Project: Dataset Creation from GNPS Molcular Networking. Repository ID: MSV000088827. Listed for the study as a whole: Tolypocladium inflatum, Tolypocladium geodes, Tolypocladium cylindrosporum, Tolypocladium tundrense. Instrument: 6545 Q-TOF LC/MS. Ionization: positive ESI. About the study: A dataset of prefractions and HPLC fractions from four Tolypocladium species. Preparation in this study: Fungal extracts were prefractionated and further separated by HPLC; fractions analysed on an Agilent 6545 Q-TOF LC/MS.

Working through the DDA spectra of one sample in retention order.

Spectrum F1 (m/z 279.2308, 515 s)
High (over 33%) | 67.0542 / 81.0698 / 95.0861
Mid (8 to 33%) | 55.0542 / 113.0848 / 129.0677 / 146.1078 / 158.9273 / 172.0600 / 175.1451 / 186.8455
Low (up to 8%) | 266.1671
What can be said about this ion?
The ion is C18H31O2+.
Assigned peaks: 146.1078 C11H14+•; 95.0861 C7H11+; 81.0698 C6H9+; 67.0542 C5H7+; 55.0542 C4H7+

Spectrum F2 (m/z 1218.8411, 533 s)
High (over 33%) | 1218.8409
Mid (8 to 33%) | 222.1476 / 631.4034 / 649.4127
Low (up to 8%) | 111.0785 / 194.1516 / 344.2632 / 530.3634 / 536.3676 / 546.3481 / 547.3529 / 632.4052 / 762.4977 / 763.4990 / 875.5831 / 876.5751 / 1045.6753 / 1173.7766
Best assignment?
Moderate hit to Leucinostatin A, CCC(=O)CC(O)CC(C)CC(NC(=O)C1CC(C)CN1C(=O)C=CC(C)CC)C(=O)NC(C(=O)NC(C)(C)C(=O)NC(CC(C)C)C(=O)NC(CC(C)C)C(=O)NC(C)(C)C(=O)NC(C)(C)C(=O)NCCC(=O)NC(C)CN(C)C)C(O)C(C)C; C62H111N11O13 as [M+H]+. The formula is firmer than the structure. (Peptidomimetics).
Assigned peaks: 1218.8409 C62H112N11O13+ (precursor); 222.1476 C13H20NO2+; 194.1516 C10H18N4+•

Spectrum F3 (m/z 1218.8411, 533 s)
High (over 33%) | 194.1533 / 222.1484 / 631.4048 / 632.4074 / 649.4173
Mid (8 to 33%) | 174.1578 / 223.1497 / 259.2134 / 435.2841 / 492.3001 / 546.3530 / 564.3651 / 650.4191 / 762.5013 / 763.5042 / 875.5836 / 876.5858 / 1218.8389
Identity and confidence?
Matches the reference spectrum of Leucinostatin A. Formula C62H111N11O13, ion [M+H]+, structure CCC(=O)CC(O)CC(C)CC(NC(=O)C1CC(C)CN1C(=O)C=CC(C)CC)C(=O)NC(C(=O)NC(C)(C)C(=O)NC(CC(C)C)C(=O)NC(CC(C)C)C(=O)NC(C)(C)C(=O)NC(C)(C)C(=O)NCCC(=O)NC(C)CN(C)C)C(O)C(C)C. Stereochemistry is not determined. (Organic acids and derivatives > Peptidomimetics).
Assigned peaks: 1218.8389 C62H112N11O13+ (precursor); 222.1484 C13H20NO2+; 194.1533 C12H20NO+

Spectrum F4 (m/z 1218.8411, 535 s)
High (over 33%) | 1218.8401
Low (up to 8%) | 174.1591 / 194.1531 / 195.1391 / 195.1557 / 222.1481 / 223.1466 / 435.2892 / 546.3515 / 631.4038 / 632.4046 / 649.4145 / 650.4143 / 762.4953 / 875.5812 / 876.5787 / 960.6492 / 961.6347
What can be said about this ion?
Tentative: Leucinostatin A (C62H111N11O13, [M+H]+), CCC(=O)CC(O)CC(C)CC(NC(=O)C1CC(C)CN1C(=O)C=CC(C)CC)C(=O)NC(C(=O)NC(C)(C)C(=O)NC(CC(C)C)C(=O)NC(CC(C)C)C(=O)NC(C)(C)C(=O)NC(C)(C)C(=O)NCCC(=O)NC(C)CN(C)C)C(O)C(C)C, or a close isomer. Belongs to Organic acids and derivatives / Peptidomimetics.
Assigned peaks: 1218.8401 C62H112N11O13+ (precursor); 223.1466 C17H19+; 222.1481 C13H20NO2+; 194.1531 C12H20NO+; 174.1591 C8H20N3O+

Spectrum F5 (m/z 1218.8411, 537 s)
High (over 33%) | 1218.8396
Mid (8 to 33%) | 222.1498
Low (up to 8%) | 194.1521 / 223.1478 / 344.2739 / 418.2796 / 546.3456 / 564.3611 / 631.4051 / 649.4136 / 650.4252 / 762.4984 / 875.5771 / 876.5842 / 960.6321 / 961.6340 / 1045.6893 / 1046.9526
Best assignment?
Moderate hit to Leucinostatin A, C(=O)(NC(C)(C)C(=O)NCCC(=O)NC(C)CN(C)C)C(C)(C)NC(=O)C(CC(C)C)NC(=O)C(CC(C)C)NC(=O)C(C)(C)NC(=O)C(NC(=O)C(CC(C)CC(O)CC(=O)CC)NC(=O)C1CC(C)CN1C(=O)C=CC(C)CC)C(O)C(C)C; C62H111N11O13 as [M+H]+. The formula is firmer than the structure. (Organic acids and derivatives / Peptidomimetics).
Assigned peaks: 1218.8396 C62H112N11O13+ (precursor); 222.1498 C13H20NO2+; 194.1521 C10H18N4+•

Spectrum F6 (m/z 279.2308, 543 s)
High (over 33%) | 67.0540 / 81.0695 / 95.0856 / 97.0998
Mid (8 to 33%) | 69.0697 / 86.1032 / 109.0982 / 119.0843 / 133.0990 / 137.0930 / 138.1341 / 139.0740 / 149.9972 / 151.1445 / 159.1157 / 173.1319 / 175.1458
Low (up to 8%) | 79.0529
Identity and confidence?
The ion is C18H31O2+.
Assigned peaks: 119.0843 C9H11+; 95.0856 C7H11+; 81.0695 C6H9+; 69.0697 C5H9+; 67.0540 C5H7+

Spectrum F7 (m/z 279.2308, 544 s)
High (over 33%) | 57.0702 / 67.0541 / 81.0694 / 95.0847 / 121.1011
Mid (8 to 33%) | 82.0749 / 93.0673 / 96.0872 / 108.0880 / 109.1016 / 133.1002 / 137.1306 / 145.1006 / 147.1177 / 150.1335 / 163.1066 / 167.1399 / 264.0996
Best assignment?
The ion is C18H31O2+. Likely class: Fatty Acyls.
Assigned peaks: 145.1006 C11H13+; 133.1002 C10H13+; 121.1011 C9H13+; 109.1016 C8H13+; 95.0847 C7H11+; 81.0694 C6H9+; 67.0541 C5H7+; 57.0702 C4H9+

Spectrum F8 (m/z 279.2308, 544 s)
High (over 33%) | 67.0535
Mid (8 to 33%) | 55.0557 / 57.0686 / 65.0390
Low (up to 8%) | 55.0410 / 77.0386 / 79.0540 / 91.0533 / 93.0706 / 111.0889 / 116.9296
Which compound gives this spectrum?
The ion is C18H31O2+.
Assigned peaks: 93.0706 C7H9+; 91.0533 C7H7+; 79.0540 C6H7+; 77.0386 C6H5+; 67.0535 C5H7+; 65.0390 C5H5+

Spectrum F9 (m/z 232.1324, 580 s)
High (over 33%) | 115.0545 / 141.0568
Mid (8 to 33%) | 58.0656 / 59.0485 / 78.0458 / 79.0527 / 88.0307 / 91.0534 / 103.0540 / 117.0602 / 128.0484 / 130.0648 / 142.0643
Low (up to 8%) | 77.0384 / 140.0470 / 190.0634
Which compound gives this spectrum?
The ion is C14H18NO2+.
Assigned peaks: 142.0643 C10H8N+; 141.0568 C10H7N+•; 130.0648 C9H8N+; 128.0484 C9H6N+; 115.0545 C9H7+; 103.0540 C8H7+; 91.0534 C7H7+; 88.0307 C7H4+•; 78.0458 C6H6+•; 77.0384 C6H5+; 59.0485 C3H7O+; 58.0656 C3H8N+

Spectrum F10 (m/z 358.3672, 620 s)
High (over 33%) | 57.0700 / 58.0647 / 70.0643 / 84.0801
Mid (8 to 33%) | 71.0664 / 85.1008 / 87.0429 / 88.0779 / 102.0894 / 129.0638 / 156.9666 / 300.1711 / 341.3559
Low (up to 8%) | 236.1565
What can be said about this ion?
The ion is C22H48NO2+.
Assigned peaks: 85.1008 C6H13+; 84.0801 C5H10N+; 70.0643 C4H8N+; 58.0647 C3H8N+; 57.0700 C4H9+
Candidates, with the chance of each: Stearyldiethanolamine, CCCCCCCCCCCCCCCCCCN(CCO)CCO as [M+H]+, p=14%; Butyl stearate, CCCCCCCCCCCCCCCCCC(=O)OCCCC as [M+NH4]+, p=7%; dodecyl decanoate, CCCCCCCCCCCCOC(=O)CCCCCCCCC as [M+NH4]+, p=3%; something else, p=76%

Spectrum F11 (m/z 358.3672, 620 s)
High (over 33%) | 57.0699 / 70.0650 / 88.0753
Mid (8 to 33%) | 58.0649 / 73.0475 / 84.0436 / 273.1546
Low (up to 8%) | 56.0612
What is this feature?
The ion is C22H48NO2+.
Assigned peaks: 57.0699 C4H9+

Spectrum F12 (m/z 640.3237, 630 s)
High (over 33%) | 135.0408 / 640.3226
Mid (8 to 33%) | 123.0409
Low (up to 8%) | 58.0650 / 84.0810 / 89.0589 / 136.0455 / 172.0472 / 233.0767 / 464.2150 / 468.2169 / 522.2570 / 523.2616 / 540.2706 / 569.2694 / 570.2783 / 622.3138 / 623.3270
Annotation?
Level 4: C32H42FN7O6 | [M+H]+.
Assigned peaks: 640.3226 C32H43FN7O6+ (precursor); 622.3138 C32H41FN7O5+; 570.2783 C31H36N7O4+; 58.0650 C3H8N+

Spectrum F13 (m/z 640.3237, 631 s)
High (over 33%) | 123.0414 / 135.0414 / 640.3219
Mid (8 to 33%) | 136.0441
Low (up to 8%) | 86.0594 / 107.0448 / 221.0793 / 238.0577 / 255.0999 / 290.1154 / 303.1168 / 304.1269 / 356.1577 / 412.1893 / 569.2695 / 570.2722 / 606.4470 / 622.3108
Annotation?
Ion C33H41F3N7O3+; neutral C33H40F3N7O3, RDBE 16; structure open.
Assigned peaks: 640.3219 C33H41F3N7O3+ (precursor); 622.3108 C33H39F3N7O2+; 238.0577 C11H7F3N3+; 107.0448 C2H7N2O3+; 86.0594 C4H8NO+

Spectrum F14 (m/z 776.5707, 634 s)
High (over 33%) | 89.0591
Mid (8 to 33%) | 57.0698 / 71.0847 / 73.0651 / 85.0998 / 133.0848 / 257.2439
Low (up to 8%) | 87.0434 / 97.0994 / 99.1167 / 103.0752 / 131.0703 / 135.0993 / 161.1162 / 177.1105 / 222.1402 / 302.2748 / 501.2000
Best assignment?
Likely formula C38H78O14 ([M+NH4]+, ion C38H82NO14+). Likely class: Organooxygen compounds.
Assigned peaks: 161.1162 C8H17O3+; 133.0848 C6H13O3+; 131.0703 C6H11O3+; 103.0752 C5H11O2+; 99.1167 C7H15+; 89.0591 C4H9O2+; 87.0434 C4H7O2+; 73.0651 C4H9O+; 71.0847 C5H11+; 57.0698 C4H9+
Candidates for C38H78O14 [M+NH4]+, with the chance of each: CCCCCCCCCCCCOCCOCCOCCOCCOCCOCCOCCOCCOCCOCCOCCOCCOCCO, p=47%; something else, p=53%

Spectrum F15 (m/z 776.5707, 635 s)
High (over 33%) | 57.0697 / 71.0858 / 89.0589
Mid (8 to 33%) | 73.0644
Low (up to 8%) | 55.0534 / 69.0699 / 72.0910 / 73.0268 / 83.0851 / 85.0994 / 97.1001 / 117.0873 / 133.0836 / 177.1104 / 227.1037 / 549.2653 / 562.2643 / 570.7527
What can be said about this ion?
Likely formula C38H78O14 ([M+NH4]+, ion C38H82NO14+). Likely class: Organooxygen compounds.
Assigned peaks: 97.1001 C7H13+; 89.0589 C4H9O2+; 73.0644 C4H9O+; 71.0858 C5H11+; 57.0697 C4H9+
Candidates for C38H78O14 [M+NH4]+, with the chance of each: CCCCCCCCCCCCOCCOCCOCCOCCOCCOCCOCCOCCOCCOCCOCCOCCOCCO, p=47%; something else, p=53%

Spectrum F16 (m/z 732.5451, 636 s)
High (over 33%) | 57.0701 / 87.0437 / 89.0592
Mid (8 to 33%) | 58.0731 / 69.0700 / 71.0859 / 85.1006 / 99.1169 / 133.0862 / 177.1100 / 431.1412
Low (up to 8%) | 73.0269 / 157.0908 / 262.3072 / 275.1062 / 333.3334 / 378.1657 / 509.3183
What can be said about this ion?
Likely formula C36H74O13 ([M+NH4]+, ion C36H78NO13+). Likely class: Organooxygen compounds.
Assigned peaks: 133.0862 C6H13O3+; 99.1169 C7H15+; 89.0592 C4H9O2+; 87.0437 C4H7O2+; 85.1006 C6H13+; 71.0859 C5H11+; 69.0700 C5H9+; 57.0701 C4H9+
Candidates for C36H74O13 [M+NH4]+, with the chance of each: CCCCCCCCCCCCOCCOCCOCCOCCOCCOCCOCCOCCOCCOCCOCCOCCO, p=45%; something else, p=55%

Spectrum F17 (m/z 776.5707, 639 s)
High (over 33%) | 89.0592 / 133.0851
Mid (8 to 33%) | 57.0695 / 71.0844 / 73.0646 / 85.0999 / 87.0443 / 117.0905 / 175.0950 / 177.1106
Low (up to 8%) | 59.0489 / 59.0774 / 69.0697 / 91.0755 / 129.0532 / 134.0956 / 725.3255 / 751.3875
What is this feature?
Likely formula C38H78O14 ([M+NH4]+, ion C38H82NO14+). Likely class: Organooxygen compounds.
Assigned peaks: 133.0851 C6H13O3+; 117.0905 C6H13O2+; 91.0755 C4H11O2+; 89.0592 C4H9O2+; 87.0443 C4H7O2+; 73.0646 C4H9O+; 71.0844 C5H11+; 59.0489 C3H7O+; 57.0695 C4H9+
Candidates for C38H78O14 [M+NH4]+, with the chance of each: CCCCCCCCCCCCOCCOCCOCCOCCOCCOCCOCCOCCOCCOCCOCCOCCOCCO, p=47%; something else, p=53%

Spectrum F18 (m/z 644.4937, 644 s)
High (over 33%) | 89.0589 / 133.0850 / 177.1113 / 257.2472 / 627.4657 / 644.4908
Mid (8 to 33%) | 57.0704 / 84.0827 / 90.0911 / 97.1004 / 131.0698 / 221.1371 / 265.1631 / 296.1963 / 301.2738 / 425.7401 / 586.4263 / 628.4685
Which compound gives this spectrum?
The ion is C32H70NO11+. Likely class: Organooxygen compounds.
Assigned peaks: 644.4908 C32H70NO11+ (precursor); 627.4657 C32H67O11+; 301.2738 C18H37O3+; 296.1963 C17H28O4+•; 265.1631 C12H25O6+; 257.2472 C16H33O2+; 221.1371 C10H21O5+; 177.1113 C8H17O4+; 133.0850 C6H13O3+; 131.0698 C6H11O3+; 97.1004 C7H13+; 89.0589 C4H9O2+; 57.0704 C4H9+

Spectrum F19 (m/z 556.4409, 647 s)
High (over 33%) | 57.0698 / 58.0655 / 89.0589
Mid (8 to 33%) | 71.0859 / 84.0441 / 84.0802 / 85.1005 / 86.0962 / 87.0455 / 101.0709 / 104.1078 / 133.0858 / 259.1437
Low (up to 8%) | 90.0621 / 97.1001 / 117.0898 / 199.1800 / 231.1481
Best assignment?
The ion is C28H62NO9+. Likely class: Organooxygen compounds.
Assigned peaks: 133.0858 C6H13O3+; 97.1001 C7H13+; 89.0589 C4H9O2+; 85.1005 C6H13+; 71.0859 C5H11+; 57.0698 C4H9+

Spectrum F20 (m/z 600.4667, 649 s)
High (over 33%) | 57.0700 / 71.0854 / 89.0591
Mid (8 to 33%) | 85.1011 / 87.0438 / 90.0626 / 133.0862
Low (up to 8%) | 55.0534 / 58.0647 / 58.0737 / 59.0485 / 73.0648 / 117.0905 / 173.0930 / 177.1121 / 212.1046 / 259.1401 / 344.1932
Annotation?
The ion is C30H66NO10+. Likely class: Organooxygen compounds.
Assigned peaks: 177.1121 C8H17O4+; 133.0862 C6H13O3+; 89.0591 C4H9O2+; 87.0438 C4H7O2+; 85.1011 C6H13+; 73.0648 C4H9O+; 71.0854 C5H11+; 59.0485 C3H7O+; 57.0700 C4H9+

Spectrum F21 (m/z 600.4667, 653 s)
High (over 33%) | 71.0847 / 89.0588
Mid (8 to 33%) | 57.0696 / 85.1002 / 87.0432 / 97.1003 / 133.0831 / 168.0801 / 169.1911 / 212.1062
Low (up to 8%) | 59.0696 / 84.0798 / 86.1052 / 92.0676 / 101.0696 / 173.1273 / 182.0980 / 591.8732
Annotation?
Level 3: C30H62O10 | [M+NH4]+ | Polidocanol or isomer | C(O)COCCOCCOCCOCCOCCOCCOCCOCCOCCCCCCCCCCCC Chain isomers are possible. Class: Organooxygen compounds.
Assigned peaks: 97.1003 C7H13+; 89.0588 C4H9O2+; 87.0432 C4H7O2+; 85.1002 C6H13+; 71.0847 C5H11+; 57.0696 C4H9+

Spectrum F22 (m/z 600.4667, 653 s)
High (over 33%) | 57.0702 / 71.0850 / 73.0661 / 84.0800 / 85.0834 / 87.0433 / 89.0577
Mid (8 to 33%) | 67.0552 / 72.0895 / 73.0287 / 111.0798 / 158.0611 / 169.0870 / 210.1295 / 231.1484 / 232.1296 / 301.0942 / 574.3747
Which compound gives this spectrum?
The ion is C30H66NO10+. Likely class: Organooxygen compounds.
Assigned peaks: 111.0798 C7H11O+; 87.0433 C4H7O2+; 73.0287 C3H5O2+; 71.0850 C5H11+; 57.0702 C4H9+

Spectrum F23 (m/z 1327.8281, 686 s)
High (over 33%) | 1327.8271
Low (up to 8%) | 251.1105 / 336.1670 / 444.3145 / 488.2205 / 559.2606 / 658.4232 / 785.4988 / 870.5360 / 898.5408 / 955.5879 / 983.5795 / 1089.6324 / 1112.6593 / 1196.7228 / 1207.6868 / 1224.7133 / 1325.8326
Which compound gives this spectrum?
Unknown.

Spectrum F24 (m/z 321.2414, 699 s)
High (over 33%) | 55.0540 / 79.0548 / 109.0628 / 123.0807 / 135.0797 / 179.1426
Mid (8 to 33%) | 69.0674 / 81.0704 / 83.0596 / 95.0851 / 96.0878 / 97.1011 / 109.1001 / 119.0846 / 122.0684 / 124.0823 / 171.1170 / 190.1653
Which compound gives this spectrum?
The ion is C20H33O3+.
Assigned peaks: 179.1426 C12H19O+; 171.1170 C13H15+; 135.0797 C9H11O+; 123.0807 C8H11O+; 119.0846 C9H11+; 109.1001 C8H13+; 97.1011 C7H13+; 95.0851 C7H11+; 81.0704 C6H9+; 79.0548 C6H7+; 55.0540 C4H7+
Candidates for C20H32O3 [M+H]+, with the chance of each: 12,15-Epoxy-13,14-dimethyloctadeca-12,14,16-trienoic acid, CC=Cc1oc(CCCCCCCCCCC(=O)O)c(C)c1C, p=6%; CCCCCc1oc(C=CCCCCCCC(=O)O)c(C)c1C (in silico), p=4%; CCCCCCCC=C1C(=O)C=CC1CCCCCCC(=O)O, p=4%; something else, p=86%

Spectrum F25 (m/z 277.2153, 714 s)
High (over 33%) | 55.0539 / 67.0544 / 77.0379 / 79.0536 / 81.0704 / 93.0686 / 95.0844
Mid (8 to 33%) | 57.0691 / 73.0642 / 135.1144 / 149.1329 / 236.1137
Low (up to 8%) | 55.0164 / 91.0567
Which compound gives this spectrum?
The ion is C18H29O2+.
Assigned peaks: 149.1329 C11H17+; 95.0844 C7H11+; 81.0704 C6H9+; 79.0536 C6H7+; 77.0379 C6H5+; 73.0642 C4H9O+; 67.0544 C5H7+; 57.0691 C4H9+; 55.0539 C4H7+

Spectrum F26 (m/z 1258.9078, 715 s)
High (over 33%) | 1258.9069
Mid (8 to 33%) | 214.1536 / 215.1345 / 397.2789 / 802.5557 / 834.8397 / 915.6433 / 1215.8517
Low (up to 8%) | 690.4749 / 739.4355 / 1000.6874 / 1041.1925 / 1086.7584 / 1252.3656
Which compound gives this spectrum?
Unknown.

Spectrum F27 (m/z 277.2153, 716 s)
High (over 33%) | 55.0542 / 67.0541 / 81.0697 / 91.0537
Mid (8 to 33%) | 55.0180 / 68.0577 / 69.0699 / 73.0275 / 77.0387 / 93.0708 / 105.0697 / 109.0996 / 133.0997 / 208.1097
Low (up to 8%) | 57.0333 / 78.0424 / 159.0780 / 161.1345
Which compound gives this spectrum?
The ion is C18H29O2+.
Assigned peaks: 105.0697 C8H9+; 93.0708 C7H9+; 91.0537 C7H7+; 81.0697 C6H9+; 77.0387 C6H5+; 73.0275 C3H5O2+; 69.0699 C5H9+; 67.0541 C5H7+; 57.0333 C3H5O+; 55.0542 C4H7+; 55.0180 C3H3O+

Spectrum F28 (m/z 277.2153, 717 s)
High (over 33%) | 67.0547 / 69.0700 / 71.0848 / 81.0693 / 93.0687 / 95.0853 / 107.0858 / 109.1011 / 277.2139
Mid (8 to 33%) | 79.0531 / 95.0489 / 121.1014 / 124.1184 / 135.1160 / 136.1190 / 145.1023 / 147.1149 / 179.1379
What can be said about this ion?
The ion is C18H29O2+.
Assigned peaks: 277.2139 C18H29O2+ (precursor); 135.1160 C10H15+; 121.1014 C9H13+; 109.1011 C8H13+; 107.0858 C8H11+; 95.0853 C7H11+; 95.0489 C6H7O+; 93.0687 C7H9+; 81.0693 C6H9+; 79.0531 C6H7+; 71.0848 C5H11+; 69.0700 C5H9+; 67.0547 C5H7+

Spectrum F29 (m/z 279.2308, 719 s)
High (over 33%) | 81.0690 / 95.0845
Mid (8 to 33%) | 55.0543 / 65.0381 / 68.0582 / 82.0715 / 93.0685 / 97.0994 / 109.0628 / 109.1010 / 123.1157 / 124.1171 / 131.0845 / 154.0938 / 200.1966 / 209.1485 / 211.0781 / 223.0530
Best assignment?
The ion is C18H31O2+.
Assigned peaks: 131.0845 C10H11+; 123.1157 C9H15+; 109.1010 C8H13+; 95.0845 C7H11+; 81.0690 C6H9+; 65.0381 C5H5+; 55.0543 C4H7+
